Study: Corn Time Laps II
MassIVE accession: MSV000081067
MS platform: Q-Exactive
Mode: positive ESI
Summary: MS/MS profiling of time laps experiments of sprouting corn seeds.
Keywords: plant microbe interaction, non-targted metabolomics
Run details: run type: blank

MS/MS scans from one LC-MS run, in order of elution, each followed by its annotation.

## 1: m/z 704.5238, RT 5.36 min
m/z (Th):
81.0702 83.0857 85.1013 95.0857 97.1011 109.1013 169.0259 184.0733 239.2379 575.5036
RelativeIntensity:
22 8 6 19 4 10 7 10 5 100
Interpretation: Composition C38H75NO8P+; not identified further. Class: Glycerophospholipids.
Peaks:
  81.0702 C6H9+
  83.0857 C6H11+
  85.1013 C6H13+
  95.0857 C7H11+
  109.1013 C8H13+
  169.0259 C4H10O5P+
  184.0733 C5H15NO4P+
  239.2379 C16H31O+
  575.5036 C37H67O4+ (CH8NO4P lost)

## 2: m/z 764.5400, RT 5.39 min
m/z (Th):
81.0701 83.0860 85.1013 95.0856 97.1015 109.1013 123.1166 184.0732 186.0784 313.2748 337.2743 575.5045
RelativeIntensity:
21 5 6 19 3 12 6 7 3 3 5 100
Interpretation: Lipid: PG 34:2 (C40H75O10P, [M+NH4]+).
Peaks:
  81.0701 C6H9+
  83.0860 C6H11+
  85.1013 C6H13+
  95.0856 C7H11+
  109.1013 C8H13+
  123.1166 C9H15+
  337.2743 C21H37O3+
  575.5045 C37H67O4+ (C3H12NO6P lost)

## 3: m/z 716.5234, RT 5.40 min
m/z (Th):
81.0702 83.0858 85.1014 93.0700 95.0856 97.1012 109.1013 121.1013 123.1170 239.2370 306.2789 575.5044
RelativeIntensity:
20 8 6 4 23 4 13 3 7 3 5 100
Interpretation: Level 3: PE 34:2 | C39H74NO8P | [M+H]+.
Peaks:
  81.0702 C6H9+
  83.0858 C6H11+
  85.1014 C6H13+
  95.0856 C7H11+
  97.1012 C7H13+
  109.1013 C8H13+
  123.1170 C9H15+
  306.2789 C20H36NO+
  575.5044 C37H67O4+ (C2H8NO4P lost)

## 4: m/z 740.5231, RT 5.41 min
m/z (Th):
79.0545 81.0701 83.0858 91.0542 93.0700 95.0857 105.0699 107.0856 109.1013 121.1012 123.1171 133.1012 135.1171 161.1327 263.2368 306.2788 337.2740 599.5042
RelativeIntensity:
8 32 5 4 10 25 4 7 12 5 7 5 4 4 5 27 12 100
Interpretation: [M+H]+ of PE 36:4, C41H74NO8P (rule-based lipid annotation).
Peaks:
  79.0545 C6H7+
  81.0701 C6H9+
  83.0858 C6H11+
  93.0700 C7H9+
  95.0857 C7H11+
  107.0856 C8H11+
  109.1013 C8H13+
  121.1012 C9H13+
  123.1171 C9H15+
  133.1012 C10H13+
  161.1327 C12H17+
  263.2368 C18H31O+
  306.2788 C20H36NO+
  337.2740 C21H37O3+
  599.5042 C39H67O4+ (C2H8NO4P lost)

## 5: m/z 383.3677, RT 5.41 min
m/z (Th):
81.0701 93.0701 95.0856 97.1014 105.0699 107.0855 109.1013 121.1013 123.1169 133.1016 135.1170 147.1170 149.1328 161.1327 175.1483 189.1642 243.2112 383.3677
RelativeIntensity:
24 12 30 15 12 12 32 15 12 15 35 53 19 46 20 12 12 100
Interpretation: Composition C28H47+; not identified further. Class: Steroids and steroid derivatives.
Peaks:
  81.0701 C6H9+
  93.0701 C7H9+
  95.0856 C7H11+
  97.1014 C7H13+
  105.0699 C8H9+
  107.0855 C8H11+
  109.1013 C8H13+
  121.1013 C9H13+
  123.1169 C9H15+
  133.1016 C10H13+
  135.1170 C10H15+
  147.1170 C11H15+
  149.1328 C11H17+
  161.1327 C12H17+
  175.1483 C13H19+
  189.1642 C14H21+ (C14H26 lost)
  243.2112 C18H27+ (C10H20 lost)
  383.3677 precursor
Candidates, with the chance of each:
  26% Campesterol, CC(C)C(C)CCC(C)C1CCC2C3CC=C4CC(O)CCC4(C)C3CCC12C as [M+H-H2O]+
  4% 6alpha-hydroxycampestanol, CC(C)C(C)CCC(C)C1CCC2C3CC(O)C4CC(O)CCC4(C)C3CCC12C as [M+H-2H2O]+
  70% something else

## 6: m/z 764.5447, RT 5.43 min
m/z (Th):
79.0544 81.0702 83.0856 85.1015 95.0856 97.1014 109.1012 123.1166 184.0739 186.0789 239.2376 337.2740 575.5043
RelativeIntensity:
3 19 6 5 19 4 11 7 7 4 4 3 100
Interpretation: Lipid: PG 34:2 (C40H75O10P, [M+NH4]+).
Peaks:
  81.0702 C6H9+
  83.0856 C6H11+
  85.1015 C6H13+
  95.0856 C7H11+
  109.1012 C8H13+
  123.1166 C9H15+
  575.5043 C37H67O4+ (C3H12NO6P lost)

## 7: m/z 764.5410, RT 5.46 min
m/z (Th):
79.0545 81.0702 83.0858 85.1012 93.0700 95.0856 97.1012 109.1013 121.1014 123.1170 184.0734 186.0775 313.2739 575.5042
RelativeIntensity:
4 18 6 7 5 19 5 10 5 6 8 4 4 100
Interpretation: Fragments are those of a phosphatidylglycerol (or its isomer BMP). Mass fits PG 34:2, C40H75O10P, as [M+NH4]+.
Peaks:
  81.0702 C6H9+
  83.0858 C6H11+
  85.1012 C6H13+
  93.0700 C7H9+
  95.0856 C7H11+
  97.1012 C7H13+
  109.1013 C8H13+
  121.1014 C9H13+
  123.1170 C9H15+
  575.5042 C37H67O4+ (C3H12NO6P lost)

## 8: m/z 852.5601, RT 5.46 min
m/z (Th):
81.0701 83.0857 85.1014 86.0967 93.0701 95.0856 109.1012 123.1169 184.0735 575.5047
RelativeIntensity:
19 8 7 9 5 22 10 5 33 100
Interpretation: Composition C43H83NO13P+; not identified further. Class: Glycerophospholipids.
Peaks:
  81.0701 C6H9+
  83.0857 C6H11+
  85.1014 C6H13+
  93.0701 C7H9+
  95.0856 C7H11+
  109.1012 C8H13+
  123.1169 C9H15+
  184.0735 C5H15NO4P+
  575.5047 C37H67O4+

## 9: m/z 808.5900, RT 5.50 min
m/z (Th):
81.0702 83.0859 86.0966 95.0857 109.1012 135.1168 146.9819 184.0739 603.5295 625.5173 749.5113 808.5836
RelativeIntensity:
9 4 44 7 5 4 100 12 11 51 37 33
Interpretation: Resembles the [M+Na]+ spectrum of SM 36:2;O2 (m/z 751.5724); the precursor differs by +C2H3NO. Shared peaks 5, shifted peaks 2. So [M+Na]+ of C43H84N3O7P. The scaffold is a hypothesis.
Peaks:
  81.0702 C6H9+
  86.0966 C5H12N+
  95.0857 C7H11+
  146.9819 C2H5NaO4P+

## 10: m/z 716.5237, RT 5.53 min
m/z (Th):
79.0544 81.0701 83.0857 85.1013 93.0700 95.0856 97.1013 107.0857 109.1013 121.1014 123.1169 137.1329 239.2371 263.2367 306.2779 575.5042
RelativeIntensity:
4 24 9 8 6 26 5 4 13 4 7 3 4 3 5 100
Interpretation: phosphatidylethanolamine; PE 34:2; C39H74NO8P; [M+H]+.
Peaks:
  81.0701 C6H9+
  83.0857 C6H11+
  85.1013 C6H13+
  93.0700 C7H9+
  95.0856 C7H11+
  97.1013 C7H13+
  109.1013 C8H13+
  123.1169 C9H15+
  239.2371 C16H31O+
  575.5042 C37H67O4+ (C2H8NO4P lost)

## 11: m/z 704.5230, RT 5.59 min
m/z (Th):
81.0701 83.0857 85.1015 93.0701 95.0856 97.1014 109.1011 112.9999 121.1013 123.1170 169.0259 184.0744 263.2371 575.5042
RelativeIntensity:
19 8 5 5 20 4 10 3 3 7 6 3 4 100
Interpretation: Composition C38H75NO8P+; not identified further. Class: Glycerophospholipids.
Peaks:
  81.0701 C6H9+
  83.0857 C6H11+
  85.1015 C6H13+
  93.0701 C7H9+
  95.0856 C7H11+
  109.1011 C8H13+
  123.1170 C9H15+
  169.0259 C4H10O5P+
  263.2371 C18H31O+
  575.5042 C37H67O4+ (CH8NO4P lost)

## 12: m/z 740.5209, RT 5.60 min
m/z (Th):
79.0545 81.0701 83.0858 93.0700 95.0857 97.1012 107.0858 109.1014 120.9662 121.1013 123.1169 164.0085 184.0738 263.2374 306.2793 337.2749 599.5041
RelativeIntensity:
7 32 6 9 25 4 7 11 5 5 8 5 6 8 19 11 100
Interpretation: Composition C41H75NO8P+; not identified further. Class: Glycerophospholipids.
Peaks:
  79.0545 C6H7+
  81.0701 C6H9+
  83.0858 C6H11+
  93.0700 C7H9+
  95.0857 C7H11+
  97.1012 C7H13+
  107.0858 C8H11+
  109.1014 C8H13+
  121.1013 C9H13+
  123.1169 C9H15+
  184.0738 C5H15NO4P+
  263.2374 C18H31O+
  306.2793 C20H36NO+
  337.2749 C21H37O3+
  599.5041 C39H67O4+ (C2H8NO4P lost)

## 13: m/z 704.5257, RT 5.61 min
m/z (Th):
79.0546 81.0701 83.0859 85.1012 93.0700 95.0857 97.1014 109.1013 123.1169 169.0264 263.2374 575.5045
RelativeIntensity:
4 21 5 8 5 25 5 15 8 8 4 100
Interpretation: Composition C38H75NO8P+; not identified further. Class: Glycerophospholipids.
Peaks:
  79.0546 C6H7+
  81.0701 C6H9+
  83.0859 C6H11+
  85.1012 C6H13+
  93.0700 C7H9+
  95.0857 C7H11+
  97.1014 C7H13+
  109.1013 C8H13+
  123.1169 C9H15+
  169.0264 C4H10O5P+
  263.2374 C18H31O+
  575.5045 C37H67O4+ (CH8NO4P lost)

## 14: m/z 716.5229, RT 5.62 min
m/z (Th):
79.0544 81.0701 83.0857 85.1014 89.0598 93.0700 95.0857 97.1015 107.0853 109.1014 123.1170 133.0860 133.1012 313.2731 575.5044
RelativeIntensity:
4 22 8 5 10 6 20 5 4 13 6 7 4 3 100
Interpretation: Lipid: PE 34:2 (C39H74NO8P, [M+H]+).
Peaks:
  81.0701 C6H9+
  83.0857 C6H11+
  85.1014 C6H13+
  93.0700 C7H9+
  95.0857 C7H11+
  97.1015 C7H13+
  107.0853 C8H11+
  109.1014 C8H13+
  123.1170 C9H15+
  575.5044 C37H67O4+ (C2H8NO4P lost)

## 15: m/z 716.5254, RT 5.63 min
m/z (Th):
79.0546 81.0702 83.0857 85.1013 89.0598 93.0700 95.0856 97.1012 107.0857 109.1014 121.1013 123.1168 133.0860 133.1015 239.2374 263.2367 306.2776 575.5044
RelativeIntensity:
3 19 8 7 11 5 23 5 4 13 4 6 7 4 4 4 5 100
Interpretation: phosphatidylethanolamine; PE 34:2; C39H74NO8P; [M+H]+.
Peaks:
  81.0702 C6H9+
  83.0857 C6H11+
  85.1013 C6H13+
  93.0700 C7H9+
  95.0856 C7H11+
  97.1012 C7H13+
  107.0857 C8H11+
  109.1014 C8H13+
  121.1013 C9H13+
  123.1168 C9H15+
  575.5044 C37H67O4+ (C2H8NO4P lost)

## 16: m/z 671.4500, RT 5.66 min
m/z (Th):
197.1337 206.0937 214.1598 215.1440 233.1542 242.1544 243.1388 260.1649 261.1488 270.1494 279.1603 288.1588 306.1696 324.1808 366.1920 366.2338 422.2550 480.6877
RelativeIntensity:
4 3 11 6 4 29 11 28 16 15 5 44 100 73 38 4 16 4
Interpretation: Not annotated.

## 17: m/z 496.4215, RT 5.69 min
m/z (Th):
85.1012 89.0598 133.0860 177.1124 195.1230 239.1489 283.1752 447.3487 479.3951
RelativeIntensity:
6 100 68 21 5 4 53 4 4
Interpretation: C26H58NO7+; most likely C26H54O7 as [M+NH4]+. No structure assigned. Class: Organooxygen compounds.
Peaks:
  85.1012 C6H13+
  195.1230 C8H19O5+
  239.1489 C10H23O6+
  283.1752 C12H27O7+
  479.3951 C26H55O7+ (NH3 lost)
Candidates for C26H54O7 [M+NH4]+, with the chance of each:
  30% 3,6,9,12,15,18-Hexaoxadotriacontan-1-ol, CCCCCCCCCCCCCCOCCOCCOCCOCCOCCOCCO
  7% CCCCCCCCCCCCC(C)OCCOCCOCCOCCOCCOCCO (in silico)
  63% something else

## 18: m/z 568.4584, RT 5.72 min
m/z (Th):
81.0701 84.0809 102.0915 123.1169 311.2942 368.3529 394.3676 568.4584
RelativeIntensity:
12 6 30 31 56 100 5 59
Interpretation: Composition C33H62NO6+; not identified further. Class: Fatty Acyls.
Peaks:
  81.0701 C6H9+
  84.0809 C5H10N+
  102.0915 C5H12NO+
  123.1169 C9H15+
  311.2942 C20H39O2+
  368.3529 C23H46NO2+
  394.3676 C25H48NO2+ (C8H14O4 lost)
  568.4584 precursor

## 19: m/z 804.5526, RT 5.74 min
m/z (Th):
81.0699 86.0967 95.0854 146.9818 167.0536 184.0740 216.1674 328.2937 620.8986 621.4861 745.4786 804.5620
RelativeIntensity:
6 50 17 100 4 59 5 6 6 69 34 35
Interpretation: C44H80NNaO8P+; most likely C44H80NO8P as [M+Na]+. No structure assigned. Class: Glycerophospholipids.
Peaks:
  81.0699 C6H9+
  86.0967 C5H12N+
  95.0854 C7H11+
  146.9818 C2H5NaO4P+
  745.4786 C41H71NaO8P+ (C3H9N lost)

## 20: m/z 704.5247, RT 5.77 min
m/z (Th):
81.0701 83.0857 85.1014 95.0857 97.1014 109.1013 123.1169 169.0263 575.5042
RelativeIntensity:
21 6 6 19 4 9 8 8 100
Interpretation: Composition C38H75NO8P+; not identified further. Class: Glycerophospholipids.
Peaks:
  81.0701 C6H9+
  83.0857 C6H11+
  85.1014 C6H13+
  95.0857 C7H11+
  97.1014 C7H13+
  109.1013 C8H13+
  123.1169 C9H15+
  169.0263 C4H10O5P+
  575.5042 C37H67O4+ (CH8NO4P lost)

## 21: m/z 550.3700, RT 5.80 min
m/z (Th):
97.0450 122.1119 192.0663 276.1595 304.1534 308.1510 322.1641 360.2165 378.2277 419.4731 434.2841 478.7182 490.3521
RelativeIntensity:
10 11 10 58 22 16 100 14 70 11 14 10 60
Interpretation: No confident match or formula.

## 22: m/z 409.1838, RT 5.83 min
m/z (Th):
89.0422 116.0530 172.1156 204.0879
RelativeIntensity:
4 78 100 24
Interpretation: Unassigned.

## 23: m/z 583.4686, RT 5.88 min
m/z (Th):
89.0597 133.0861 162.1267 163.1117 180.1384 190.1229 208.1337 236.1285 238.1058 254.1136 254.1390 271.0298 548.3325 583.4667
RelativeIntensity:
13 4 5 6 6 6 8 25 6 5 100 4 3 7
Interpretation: Not annotated.

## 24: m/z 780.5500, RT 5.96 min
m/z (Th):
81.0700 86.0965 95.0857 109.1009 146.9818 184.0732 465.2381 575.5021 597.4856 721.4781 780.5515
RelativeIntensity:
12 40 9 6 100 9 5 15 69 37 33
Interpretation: C42H80NNaO8P+; most likely C42H80NO8P as [M+Na]+. No structure assigned. Class: Glycerophospholipids.
Peaks:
  81.0700 C6H9+
  86.0965 C5H12N+
  95.0857 C7H11+
  109.1009 C8H13+
  146.9818 C2H5NaO4P+
  465.2381 C23H39NaO6P+
  721.4781 C39H71NaO8P+ (C3H9N lost)
  780.5515 precursor

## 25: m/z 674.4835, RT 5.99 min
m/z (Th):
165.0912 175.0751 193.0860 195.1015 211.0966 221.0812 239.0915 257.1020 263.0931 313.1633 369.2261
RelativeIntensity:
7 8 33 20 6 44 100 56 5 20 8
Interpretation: Unassigned.

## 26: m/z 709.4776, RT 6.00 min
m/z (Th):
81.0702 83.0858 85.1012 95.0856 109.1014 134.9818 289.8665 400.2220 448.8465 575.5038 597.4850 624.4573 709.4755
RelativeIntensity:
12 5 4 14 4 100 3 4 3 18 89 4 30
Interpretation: C38H71NaO8P+; most likely C38H71O8P as [M+Na]+. No structure assigned. Class: Glycerophospholipids.
Peaks:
  81.0702 C6H9+
  83.0858 C6H11+
  95.0856 C7H11+
  109.1014 C8H13+
  134.9818 CH5NaO4P+
  709.4755 precursor
Candidates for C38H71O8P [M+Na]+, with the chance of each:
  30% CCCCCC=CCC=CCCCCCCCC(=O)OC(COC(=O)CCCCCCCCCCCCCCC)COP(=O)(O)OC
  5% CCCCCC=CCC=CCCCCCCCC(=O)OCC(COP(=O)(O)OC)OC(=O)CCCCCCCCCCCCCCC (in silico)
  4% CCCCCCC=CCC=CCCCCCCCC(=O)OC(COC(=O)CCCCCCCCCCCCCC)COP(=O)(O)OC
  3% CCCCCC=CCC=CCCCCCCCCCC(=O)OC(COC(=O)CCCCCCCCCCCCC)COP(=O)(O)OC
  58% something else

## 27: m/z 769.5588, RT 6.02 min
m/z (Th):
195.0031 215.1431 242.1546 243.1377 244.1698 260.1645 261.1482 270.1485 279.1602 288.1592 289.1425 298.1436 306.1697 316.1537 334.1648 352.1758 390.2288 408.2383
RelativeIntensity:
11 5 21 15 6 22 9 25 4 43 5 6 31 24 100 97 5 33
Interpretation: Unassigned.

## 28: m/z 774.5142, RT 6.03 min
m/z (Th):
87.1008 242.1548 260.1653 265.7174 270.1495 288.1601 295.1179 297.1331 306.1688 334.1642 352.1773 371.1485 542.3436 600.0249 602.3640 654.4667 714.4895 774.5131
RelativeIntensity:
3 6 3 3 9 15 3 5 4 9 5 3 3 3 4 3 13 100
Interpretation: No annotation.

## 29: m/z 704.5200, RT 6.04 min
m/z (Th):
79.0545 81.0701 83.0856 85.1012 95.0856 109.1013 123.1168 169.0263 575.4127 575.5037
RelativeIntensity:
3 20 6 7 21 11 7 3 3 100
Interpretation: Composition C38H75NO8P+; not identified further. Class: Glycerophospholipids.
Peaks:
  81.0701 C6H9+
  83.0856 C6H11+
  85.1012 C6H13+
  95.0856 C7H11+
  109.1013 C8H13+
  123.1168 C9H15+
  575.5037 C37H67O4+ (CH8NO4P lost)
